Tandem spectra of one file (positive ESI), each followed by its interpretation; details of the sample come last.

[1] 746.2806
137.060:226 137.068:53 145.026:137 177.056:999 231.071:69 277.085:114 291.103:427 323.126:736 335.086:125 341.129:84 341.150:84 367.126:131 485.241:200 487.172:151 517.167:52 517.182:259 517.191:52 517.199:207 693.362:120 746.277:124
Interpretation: The ion is C40H44NO13+. (p = 1.00). RT 292 s.
Peak assignments: 137.060: C8H9O2+ | 177.056: C10H9O3+ | 231.071: C6H15O9+ | 277.085: C18H13O3+ | 291.103: C19H15O3+ | 323.126: C20H19O4+ | 487.172: C29H27O7+ | 517.167: C26H29O11+ | 517.191: C23H33O13+ | 517.199: C34H29O5+ | 746.277: C40H44NO13+ precursor

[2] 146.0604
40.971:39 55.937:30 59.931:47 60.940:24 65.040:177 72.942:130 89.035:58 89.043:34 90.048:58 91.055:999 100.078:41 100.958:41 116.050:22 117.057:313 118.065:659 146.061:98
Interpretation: The ion is C9H8NO+. (p = 1.00). RT 197 s.
Peak assignments: 65.040: C5H5+ (loss of C4H3NO) | 91.055: C7H7+ (loss of C2HNO) | 118.065: C8H8N+ (loss of CO) | 146.061: C9H8NO+ precursor

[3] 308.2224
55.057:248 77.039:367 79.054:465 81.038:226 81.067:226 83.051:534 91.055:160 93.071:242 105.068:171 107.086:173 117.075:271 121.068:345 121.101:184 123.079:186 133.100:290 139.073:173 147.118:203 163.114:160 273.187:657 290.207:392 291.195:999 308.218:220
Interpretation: The ion is C18H30NO3+. (p = 0.98). RT 304 s.
Peak assignments: 77.039: C6H5+ | 79.054: C6H7+ | 91.055: C7H7+ | 93.071: C7H9+ | 107.086: C8H11+ | 121.101: C9H13+ | 123.079: C8H11O+ | 133.100: C10H13+ | 147.118: C11H15+ | 273.187: C18H25O2+ (loss of H2O + NH3) | 291.195: C18H27O3+ (loss of NH3)

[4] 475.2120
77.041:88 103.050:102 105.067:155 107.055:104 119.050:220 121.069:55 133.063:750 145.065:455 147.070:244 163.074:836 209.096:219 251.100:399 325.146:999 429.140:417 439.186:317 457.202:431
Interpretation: The ion is C29H31O6+. Another ion of the same compound would help confirm this. (p = 0.97). RT 371 s.
Peak assignments: 119.050: C8H7O+ | 145.065: C10H9O+ | 163.074: C10H11O2+ | 209.096: C15H13O+ | 325.146: C20H21O4+ | 457.202: C29H29O5+ (loss of H2O)

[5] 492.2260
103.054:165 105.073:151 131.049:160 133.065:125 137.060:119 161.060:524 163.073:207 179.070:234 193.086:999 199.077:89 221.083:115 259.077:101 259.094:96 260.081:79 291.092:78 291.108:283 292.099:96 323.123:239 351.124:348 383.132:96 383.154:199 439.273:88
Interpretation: The ion is C25H34NO9+. (p = 1.00). RT 298 s.
Peak assignments: 103.054: C8H7+ | 131.049: C9H7O+ | 133.065: C9H9O+ | 137.060: C8H9O2+ | 161.060: C10H9O2+ | 179.070: C10H11O3+ | 193.086: C11H13O3+ | 221.083: C12H13O4+ | 259.077: C18H11O2+ | 291.108: C12H19O8+ | 383.132: C18H23O9+

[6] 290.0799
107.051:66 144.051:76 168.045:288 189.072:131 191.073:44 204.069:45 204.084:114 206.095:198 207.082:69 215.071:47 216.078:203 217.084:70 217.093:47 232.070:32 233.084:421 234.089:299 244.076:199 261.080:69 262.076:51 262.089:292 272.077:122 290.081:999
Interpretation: Ion C18H12NO3+, likely [M+H]+ of C18H11NO3; structure open. (p = 0.94). RT 263 s.
Peak assignments: 168.045: C11H6NO+ | 206.095: C15H12N+ (loss of C3O3) | 244.076: C17H10NO+ (loss of CH2O2) | 262.089: C17H12NO2+ (loss of CO) | 290.081: C18H12NO3+ precursor
Structure candidates for C18H11NO3 [M+H]+, most likely first: O=C1C(=O)c2c([nH]c3ccccc23)C1=Cc1ccc(O)cc1 0.22 | 6-hydroxy-4-(1H-indol-3-yl)naphthalene-1,2-dione, O=C1C=C(c2c[nH]c3ccccc23)c2cc(O)ccc2C1=O 0.03 | none of these 0.75

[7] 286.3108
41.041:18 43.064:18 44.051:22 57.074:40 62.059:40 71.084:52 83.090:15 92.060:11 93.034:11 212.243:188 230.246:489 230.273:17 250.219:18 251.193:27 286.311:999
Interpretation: Ion C18H40NO+, likely [M+H]+ of C18H39NO; structure open. (p = 0.92). RT 371 s.
Peak assignments: 62.059: C2H8NO+ | 71.084: C5H11+ | 230.246: C14H32NO+ (loss of C4H8) | 286.311: C18H40NO+ precursor

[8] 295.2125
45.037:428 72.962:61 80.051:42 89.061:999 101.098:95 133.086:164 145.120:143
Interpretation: Ion C14H31O6+, likely [M+H]+ of C14H30O6; structure open. Class: Organooxygen compounds. (p = 1.00). RT 228 s.
Peak assignments: 89.061: C4H9O2+ | 133.086: C6H13O3+
Structure candidates for C14H30O6 [M+H]+, most likely first: 2-[2-[2-[2-(2-butoxyethoxy)ethoxy]ethoxy]ethoxy]ethanol, CCCCOCCOCCOCCOCCOCCO 0.35 | CCC(C)OCCOCCOCCOCCOCCO 0.03 | none of these 0.62

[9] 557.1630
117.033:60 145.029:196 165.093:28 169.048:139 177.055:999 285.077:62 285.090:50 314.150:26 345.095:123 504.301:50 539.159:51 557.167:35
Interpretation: The ion is C28H29O12+. Class: Cinnamic acids and derivatives. (p = 0.91). RT 259 s.
Peak assignments: 117.033: C8H5O+ | 145.029: C9H5O2+ | 177.055: C10H9O3+ | 285.077: C16H13O5+ | 285.090: C20H13O2+ | 345.095: C18H17O7+ | 539.159: C28H27O11+ (loss of H2O) | 557.167: C28H29O12+ precursor

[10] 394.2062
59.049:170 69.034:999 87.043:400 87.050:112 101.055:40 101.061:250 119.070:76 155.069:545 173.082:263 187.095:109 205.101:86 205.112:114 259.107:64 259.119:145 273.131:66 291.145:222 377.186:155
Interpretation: Ion C17H32NO9+, likely [M+NH4]+ of C17H28O9; structure open. Class: Carboxylic acids and derivatives. (p = 0.94). RT 256 s.
Peak assignments: 59.049: C3H7O+ | 69.034: C4H5O+ | 87.043: C4H7O2+ | 101.061: C5H9O2+ | 119.070: C5H11O3+ | 173.082: C8H13O4+ | 205.101: C16H13+ | 259.119: C12H19O6+ | 291.145: C13H23O7+
Structure candidates for C17H28O9 [M+NH4]+, most likely first: COC(=O)CC(C)OC(=O)CC(C)OC(=O)CC(C)OC(=O)CC(C)O (in silico) 0.18 | none of these 0.82

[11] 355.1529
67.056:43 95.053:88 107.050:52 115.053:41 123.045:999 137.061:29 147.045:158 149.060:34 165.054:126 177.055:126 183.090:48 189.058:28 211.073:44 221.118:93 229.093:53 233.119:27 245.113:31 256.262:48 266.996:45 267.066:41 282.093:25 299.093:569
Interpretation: Ion C21H23O5+, likely [M+H]+ of C21H22O5; structure open. (p = 0.90). RT 346 s.
Peak assignments: 107.050: C7H7O+ | 115.053: C9H7+ | 123.045: C7H7O2+ | 147.045: C9H7O2+ | 165.054: C9H9O3+ | 177.055: C10H9O3+ | 221.118: C13H17O3+ | 267.066: C16H11O4+ (loss of C5H12O) | 299.093: C17H15O5+ (loss of C4H8)
Structure candidates for C21H22O5 [M+H]+, most likely first: Dehydroglyasperin C, COc1c2c(cc(O)c1CC=C(C)C)OCC(c1ccc(O)cc1O)=C2 0.09 | Edudiol, COc1c(CC=C(C)C)c(O)cc2c1C1Oc3cc(O)ccc3C1CO2 0.08 | COc1c2c(cc3c1C1Oc4cc(O)ccc4C1CO3)OC(C)(C)CC2 (in silico) 0.04 | none of these 0.79

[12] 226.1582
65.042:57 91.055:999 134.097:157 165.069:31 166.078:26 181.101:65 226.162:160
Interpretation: The ion is C16H20N+. Class: Benzene and substituted derivatives. (p = 1.00). RT 155 s.
Peak assignments: 91.055: C7H7+ | 134.097: C9H12N+ (loss of C7H8) | 181.101: C14H13+ (loss of C2H7N) | 226.162: C16H20N+ precursor

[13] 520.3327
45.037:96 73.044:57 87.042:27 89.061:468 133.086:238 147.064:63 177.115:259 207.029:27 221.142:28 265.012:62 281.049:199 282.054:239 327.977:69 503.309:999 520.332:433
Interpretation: The ion is C22H50NO12+. Class: Organooxygen compounds. (p = 0.99). RT 149 s.
Peak assignments: 89.061: C4H9O2+ | 133.086: C6H13O3+ | 147.064: C6H11O4+ | 503.309: C22H47O12+ (loss of NH3) | 520.332: C22H50NO12+ precursor

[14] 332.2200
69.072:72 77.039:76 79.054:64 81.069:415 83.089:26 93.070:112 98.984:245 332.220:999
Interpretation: The ion is C18H31NNaO3+. Another ion of the same compound would help confirm this. (p = 0.97). RT 339 s.
Peak assignments: 77.039: C6H5+ | 79.054: C6H7+ | 93.070: C7H9+ | 332.220: C18H31NNaO3+ precursor

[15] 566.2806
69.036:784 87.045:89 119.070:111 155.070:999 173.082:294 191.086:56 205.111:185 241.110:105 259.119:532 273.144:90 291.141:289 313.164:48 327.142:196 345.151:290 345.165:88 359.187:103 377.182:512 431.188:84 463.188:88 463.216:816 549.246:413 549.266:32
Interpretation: Ion C25H44NO13+, likely [M+NH4]+ of C25H40O13; structure open. (p = 0.93). RT 303 s.
Peak assignments: 87.045: C4H7O2+ | 119.070: C5H11O3+ | 155.070: C8H11O3+ | 173.082: C8H13O4+ | 191.086: C15H11+ | 259.119: C12H19O6+ | 291.141: C20H19O2+ | 313.164: C16H25O6+ | 327.142: C16H23O7+ | 377.182: C17H29O9+ | 431.188: C20H31O10+ | 463.216: C21H35O11+
Structure candidates for C25H40O13 [M+NH4]+, most likely first: COC(=O)CC(C)OC(=O)CC(C)OC(=O)CC(C)OC(=O)CC(C)OC(=O)CC(C)OC(=O)CC(C)O (in silico) 0.19 | none of these 0.81

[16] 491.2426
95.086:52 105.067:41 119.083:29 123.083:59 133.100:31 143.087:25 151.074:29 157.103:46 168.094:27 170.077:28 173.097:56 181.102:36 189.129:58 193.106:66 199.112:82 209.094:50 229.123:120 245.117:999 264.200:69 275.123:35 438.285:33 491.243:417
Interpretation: Ion C30H35O6+, likely [M+H]+ of C30H34O6; structure open. Class: Prenol lipids. (p = 0.93). RT 317 s.
Peak assignments: 95.086: C7H11+ | 173.097: C12H13O+ | 189.129: C13H17O+ | 193.106: C8H17O5+ | 199.112: C14H15O+ | 229.123: C15H17O2+ | 245.117: C15H17O3+ | 491.243: C30H35O6+ precursor

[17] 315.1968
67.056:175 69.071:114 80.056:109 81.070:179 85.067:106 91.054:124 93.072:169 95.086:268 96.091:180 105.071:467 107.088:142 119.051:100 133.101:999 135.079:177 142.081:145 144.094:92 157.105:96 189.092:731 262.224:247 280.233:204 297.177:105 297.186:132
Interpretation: The ion is C20H27O3+. (p = 0.90). RT 391 s.
Peak assignments: 69.071: C5H9+ | 81.070: C6H9+ | 91.054: C7H7+ | 95.086: C7H11+ | 105.071: C8H9+ | 133.101: C10H13+ | 189.092: C12H13O2+ | 297.186: C20H25O2+ (loss of H2O)

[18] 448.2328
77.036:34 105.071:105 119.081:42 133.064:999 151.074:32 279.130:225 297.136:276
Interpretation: The ion is C24H34NO7+. (p = 0.99). RT 374 s.
Peak assignments: 133.064: C9H9O+ | 297.136: C15H21O6+

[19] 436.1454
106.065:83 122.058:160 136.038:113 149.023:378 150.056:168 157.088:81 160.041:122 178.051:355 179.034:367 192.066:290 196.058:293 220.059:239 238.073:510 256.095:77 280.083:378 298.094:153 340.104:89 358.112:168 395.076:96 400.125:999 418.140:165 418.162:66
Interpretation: Ion C17H26NO12+, likely [M+H]+ of C17H25NO12; structure open. (p = 0.94). RT 138 s.
Peak assignments: 106.065: C7H8N+ | 136.038: C7H6NO2+ | 149.023: C8H5O3+ | 150.056: C8H8NO2+ | 178.051: C9H8NO3+ | 179.034: C9H7O4+ | 192.066: C10H10NO3+ | 238.073: C11H12NO5+ | 298.094: C13H16NO7+ | 340.104: C15H18NO8+ (loss of C2H8O4) | 358.112: C15H20NO9+ (loss of C2H6O3) | 400.125: C17H22NO10+ (loss of 2 H2O)
Structure candidates for C17H25NO12 [M+H]+, most likely first: CC(=O)NC1C(O)CC(O)(C(=O)O)OC1C(OC(C)=O)C(COC(C)=O)OC(C)=O 0.09 | CC(=O)NC1C(OC(C)=O)CC(O)(C(=O)O)OC1C(OC(C)=O)C(O)COC(C)=O 0.04 | none of these 0.87

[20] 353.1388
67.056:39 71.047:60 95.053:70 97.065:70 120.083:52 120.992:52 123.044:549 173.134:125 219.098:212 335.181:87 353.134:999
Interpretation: The ion is C19H22NaO5+. Another ion of the same compound would help confirm this. (p = 0.92). RT 374 s.
Peak assignments: 97.065: C6H9O+ | 123.044: C7H7O2+ | 173.134: C13H17+ | 219.098: C11H16NaO3+ | 353.134: C19H22NaO5+ precursor

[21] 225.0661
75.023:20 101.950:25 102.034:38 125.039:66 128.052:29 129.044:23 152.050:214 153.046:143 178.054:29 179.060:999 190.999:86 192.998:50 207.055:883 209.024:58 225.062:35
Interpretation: Tentative: phenazine-1-carboxylic acid (C13H8N2O2, [M+H]+), c1cccc2nc3c(C(=O)O)cccc3nc12, or a close isomer. Belongs to Organoheterocyclic compounds / Diazanaphthalenes. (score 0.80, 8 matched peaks). RT 247 s.
Peak assignments: 102.034: C7H4N+ | 129.044: C8H5N2+ (loss of C5H4O2) | 152.050: C11H6N+ (loss of C2H3NO2) | 179.060: C12H7N2+ (loss of CH2O2) | 207.055: C13H7N2O+ (loss of H2O)

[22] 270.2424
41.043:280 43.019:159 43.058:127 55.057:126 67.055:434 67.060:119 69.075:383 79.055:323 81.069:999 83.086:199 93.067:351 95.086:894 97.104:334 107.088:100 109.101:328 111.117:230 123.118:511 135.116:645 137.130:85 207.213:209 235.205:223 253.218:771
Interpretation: The ion is C16H32NO2+. (p = 0.99). RT 368 s.
Peak assignments: 43.019: C2H3O+ | 67.055: C5H7+ | 79.055: C6H7+ | 81.069: C6H9+ | 83.086: C6H11+ | 95.086: C7H11+ | 109.101: C8H13+ | 111.117: C8H15+ | 123.118: C9H15+ | 135.116: C10H15+ | 235.205: C16H27O+ (loss of H2O + NH3) | 253.218: C16H29O2+ (loss of NH3)

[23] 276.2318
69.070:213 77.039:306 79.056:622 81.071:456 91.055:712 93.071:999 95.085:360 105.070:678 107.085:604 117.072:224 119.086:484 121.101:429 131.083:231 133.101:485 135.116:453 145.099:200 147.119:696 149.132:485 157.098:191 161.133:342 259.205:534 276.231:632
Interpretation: The ion is C18H30NO+. (p = 0.97). RT 283 s.
Peak assignments: 69.070: C5H9+ | 77.039: C6H5+ | 81.071: C6H9+ | 91.055: C7H7+ | 93.071: C7H9+ | 95.085: C7H11+ | 105.070: C8H9+ | 107.085: C8H11+ | 119.086: C9H11+ | 121.101: C9H13+ | 133.101: C10H13+ | 135.116: C10H15+ | 149.132: C11H17+ | 161.133: C12H17+ | 259.205: C18H27O+ (loss of NH3) | 276.231: C18H30NO+ precursor

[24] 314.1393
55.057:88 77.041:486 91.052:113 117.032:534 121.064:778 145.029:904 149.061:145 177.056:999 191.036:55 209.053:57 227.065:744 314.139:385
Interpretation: The ion is C18H20NO4+. Class: Phenols. (p = 1.00). RT 212 s.
Peak assignments: 117.032: C8H5O+ | 121.064: C8H9O+ | 145.029: C9H5O2+ | 177.056: C10H9O3+ | 314.139: C18H20NO4+ precursor

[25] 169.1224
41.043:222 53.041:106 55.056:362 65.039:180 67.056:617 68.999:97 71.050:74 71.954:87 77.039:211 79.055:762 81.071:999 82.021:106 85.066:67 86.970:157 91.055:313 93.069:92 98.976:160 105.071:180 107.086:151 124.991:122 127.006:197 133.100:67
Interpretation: The ion is C10H17O2+. (p = 1.00). RT 207 s.
Peak assignments: 65.039: C5H5+ | 71.050: C4H7O+ (loss of C6H10O) | 77.039: C6H5+ (loss of C4H12O2) | 79.055: C6H7+ (loss of C4H10O2) | 81.071: C6H9+ (loss of C4H8O2) | 85.066: C5H9O+ (loss of C5H8O) | 91.055: C7H7+ (loss of C3H10O2) | 93.069: C7H9+ (loss of C3H8O2) | 105.071: C8H9+ (loss of C2H8O2) | 107.086: C8H11+ (loss of C2H6O2)

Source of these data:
Acquired on: TripleTOF 5600
Method: positive mode, TripleTOF 5600
Run type: pooled QC
Dataset: Nitrogen deposition soil samples
